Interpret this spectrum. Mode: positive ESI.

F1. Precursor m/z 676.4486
85.101:241[C6H13+] 87.044:43[C4H7O2+] 89.060:289[C4H9O2+] 117.055:999[C5H9O3+] 117.091:65[C6H13O2+] 129.128:51[C8H17O+] 133.086:71 161.081:103[C7H13O4+] 173.154:64[C10H21O2+] 177.113:25 217.180:33 272.259:70[C16H34NO2+]
ID: Likely formula C31H62O14 ([M+NH4]+, ion C31H66NO14+). Retention 9.3 min.
Ranked candidates for C31H62O14 [M+NH4]+: 0.35 CCCCCCOCCOCCOCCOCCOCCOCCOCCOCCOCCOCCOCCOCC(=O)OC | 0.08 CCCCCCOCCOCCOCCOCCOCCOCCOCCOCCOCCOCCOCCOCCC(=O)O | 0.57 not listed

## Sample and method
Source given for the study: environmental samples
Acquired on: Q Exactive
Preparation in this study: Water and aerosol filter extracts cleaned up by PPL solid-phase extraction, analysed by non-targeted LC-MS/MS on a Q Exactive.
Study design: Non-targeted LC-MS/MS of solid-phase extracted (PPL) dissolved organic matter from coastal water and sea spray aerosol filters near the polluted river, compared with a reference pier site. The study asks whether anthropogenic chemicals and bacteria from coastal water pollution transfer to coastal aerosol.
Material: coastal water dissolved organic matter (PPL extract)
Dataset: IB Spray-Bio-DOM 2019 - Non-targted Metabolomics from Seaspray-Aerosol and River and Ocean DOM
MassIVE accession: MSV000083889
